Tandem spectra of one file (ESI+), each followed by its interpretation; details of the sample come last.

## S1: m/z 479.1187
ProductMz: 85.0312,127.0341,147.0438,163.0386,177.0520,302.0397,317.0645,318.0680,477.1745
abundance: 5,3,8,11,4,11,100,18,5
ion: -,-,C9H7O2+,C9H7O3+,-,-,C16H13O7+,-,-
ID: Ion formula C22H23O12+; adduct and structure open. (p = 1.00). RT = 2.8 min

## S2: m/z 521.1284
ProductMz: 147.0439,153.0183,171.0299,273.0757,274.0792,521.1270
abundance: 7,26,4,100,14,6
ion: -,-,-,C15H13O5+,-,C24H25O13+ (precursor)
ID: Level 3: related to the [M+H]+ ion of Luteolin 7-O-(6''-malonylglucoside), O=C(O)CC(=O)OCC1OC(Oc2cc(O)c3c(=O)cc(-c4ccc(O)c(O)c4)oc3c2)C(O)C(O)C1O, with +H2 -O (-13.9793 Da). 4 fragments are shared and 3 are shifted. That gives C24H24O13 ([M+H]+). Most simply a carbonyl reduced to CH2, position undetermined. Treat the relationship as a lead only. RT = 3.1 min

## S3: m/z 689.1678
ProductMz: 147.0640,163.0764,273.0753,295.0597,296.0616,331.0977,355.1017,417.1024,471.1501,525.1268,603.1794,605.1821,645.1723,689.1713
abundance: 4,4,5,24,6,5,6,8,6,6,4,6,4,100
ion: -,-,C15H13O5+,C17H11O5+,-,-,C16H19O9+,C17H21O12+,C21H27O12+,-,-,C27H34NaO14+ (C3O3 lost),-,C30H34NaO17+ (precursor)
ID: Ion formula C30H34NaO17+; adduct and structure open. (p = 0.97). RT = 3.1 min

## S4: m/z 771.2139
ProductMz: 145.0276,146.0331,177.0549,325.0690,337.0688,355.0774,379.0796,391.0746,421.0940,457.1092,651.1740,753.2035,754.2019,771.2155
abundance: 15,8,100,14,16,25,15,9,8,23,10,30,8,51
ion: C9H5O2+,-,C10H9O3+,C18H13O6+,-,-,C21H15O7+,-,-,-,-,C37H37O17+ (H2O lost),-,C37H39O18+ (precursor)
ID: Ion formula C37H39O18+; adduct and structure open. (p = 1.00). RT = 3.2 min

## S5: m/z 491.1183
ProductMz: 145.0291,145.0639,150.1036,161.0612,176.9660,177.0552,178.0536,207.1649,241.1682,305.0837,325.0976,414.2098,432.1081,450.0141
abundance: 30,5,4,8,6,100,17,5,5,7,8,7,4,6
ion: C9H5O2+,C10H9O+,-,-,C4HO8+,C10H9O3+,-,-,-,-,-,-,-,-
ID: Ion formula C23H23O12+; adduct and structure open. (p = 0.92). RT = 3.3 min

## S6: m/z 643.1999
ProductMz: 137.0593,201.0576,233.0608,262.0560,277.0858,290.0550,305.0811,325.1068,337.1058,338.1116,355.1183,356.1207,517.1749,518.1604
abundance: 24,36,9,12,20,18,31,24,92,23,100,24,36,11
ion: C8H9O2+,-,-,-,C18H13O3+,-,C19H13O4+,C19H17O5+,C20H17O5+,-,C20H19O6+,-,-,C22H30O14+•
ID: Ion formula C32H35O14+; adduct and structure open. (p = 0.98). RT = 3.4 min

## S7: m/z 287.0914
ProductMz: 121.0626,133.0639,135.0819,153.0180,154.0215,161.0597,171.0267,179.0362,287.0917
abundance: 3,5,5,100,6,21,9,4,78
ion: -,C9H9O+,-,C7H5O4+,-,C10H9O2+,-,-,C16H15O5+ (precursor)
ID: C16H14O5, seen as [M+H]+. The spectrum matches isosakuranetin, COc1ccc(C2CC(=O)c3c(O)cc(O)cc3O2)cc1 (MSI level 2). RT = 3.6 min

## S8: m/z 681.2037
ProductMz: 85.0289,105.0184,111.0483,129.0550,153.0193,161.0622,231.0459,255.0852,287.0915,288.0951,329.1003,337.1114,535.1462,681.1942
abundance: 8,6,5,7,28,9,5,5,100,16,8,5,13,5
ion: C4H5O2+,C3H5O4+,-,C6H9O3+,-,-,-,C12H15O6+,C16H15O5+,-,C18H17O6+,C13H21O10+,C25H27O13+,C31H37O17+ (precursor)
ID: C31H37O17+; most likely C31H36O17 as [M+H]+. No structure assigned. (p = 0.95). RT = 3.9 min.
Structure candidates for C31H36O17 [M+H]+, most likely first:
COc1ccc(C2CC(=O)c3c(O)cc(OC4OC(COC(=O)CC(=O)O)C(O)C(O)C4OC4OC(C)C(O)C(O)C4O)cc3O2)cc1 (in silico), p=0.14
other, p=0.86

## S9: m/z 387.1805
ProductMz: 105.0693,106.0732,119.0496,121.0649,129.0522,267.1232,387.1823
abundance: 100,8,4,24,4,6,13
ion: C8H9+,-,-,C8H9O+,-,C14H19O5+,C22H27O6+ (precursor)
ID: C22H27O6+; most likely C22H26O6 as [M+H]+. No structure assigned. (p = 0.90). RT = 5.4 min.
Structure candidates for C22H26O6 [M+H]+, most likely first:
Cc1ccc(C2OC3COC(c4ccc(C)cc4)OC3C(C(O)CO)O2)cc1, p=0.51
Cc1ccc(C2OCC(C3OC(c4ccc(C)cc4)OC3C(O)CO)O2)cc1, p=0.05
Cc1ccc(C2OCC(C(O)C(O)C3COC(c4ccc(C)cc4)O3)O2)cc1, p=0.04
other, p=0.40

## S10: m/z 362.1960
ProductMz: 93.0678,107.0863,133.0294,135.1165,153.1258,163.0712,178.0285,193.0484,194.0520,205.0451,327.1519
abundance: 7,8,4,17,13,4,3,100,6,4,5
ion: -,C8H11+,-,C10H15+,-,-,-,C10H9O4+,-,-,-
ID: Ion formula C20H28NO5+; adduct and structure open. Another ion of the same compound would help confirm this. (p = 0.92). RT = 5.7 min

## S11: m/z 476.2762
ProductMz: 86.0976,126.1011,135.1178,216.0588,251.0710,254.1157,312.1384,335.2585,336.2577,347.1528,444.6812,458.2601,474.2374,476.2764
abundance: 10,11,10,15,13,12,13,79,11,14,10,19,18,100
ion: -,-,-,-,-,C9H21NO5P+,-,C21H35O3+,-,-,-,-,-,C23H43NO7P+ (precursor)
ID: Level 3: LPE 18:3 | C23H42NO7P | [M+H]+. RT = 6.5 min

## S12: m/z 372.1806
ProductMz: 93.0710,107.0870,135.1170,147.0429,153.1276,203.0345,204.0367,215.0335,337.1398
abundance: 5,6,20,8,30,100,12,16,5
ion: -,-,C10H15+,-,C10H17O+,C11H7O4+,-,C12H7O4+,-
ID: C21H26NO5+; most likely C21H22O5 as [M+NH4]+. No structure assigned. (p = 0.99). RT = 6.7 min.
Structure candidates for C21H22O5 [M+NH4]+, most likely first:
Epoxybergamottin, CC(=CCOc1c2ccoc2cc2oc(=O)ccc12)CCC1OC1(C)C, p=0.17
other, p=0.83

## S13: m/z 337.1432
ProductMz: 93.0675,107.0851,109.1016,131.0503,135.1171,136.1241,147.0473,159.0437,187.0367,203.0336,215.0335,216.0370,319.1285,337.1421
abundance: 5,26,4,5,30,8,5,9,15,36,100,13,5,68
ion: -,C8H11+,C8H13+,-,C10H15+,-,-,C10H7O2+,-,C11H7O4+,C12H7O4+,-,-,C21H21O4+ (precursor)
ID: Ion formula C21H21O4+; adduct and structure open. (p = 1.00). RT = 6.7 min

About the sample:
Source: Citrus sinensis
Mass spectrometer: maXis 4G
Study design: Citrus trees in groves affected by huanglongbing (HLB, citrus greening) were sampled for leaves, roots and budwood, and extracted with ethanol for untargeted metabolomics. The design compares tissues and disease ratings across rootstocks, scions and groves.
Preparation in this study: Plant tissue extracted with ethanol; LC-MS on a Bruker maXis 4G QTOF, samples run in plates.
Run details: genotype: rootstock: 897 (Cleo x Flying Dragon Trifoliate); strain: Ruby Red; material: Budwood; hlb disease rating: 4; health: Sick
Project: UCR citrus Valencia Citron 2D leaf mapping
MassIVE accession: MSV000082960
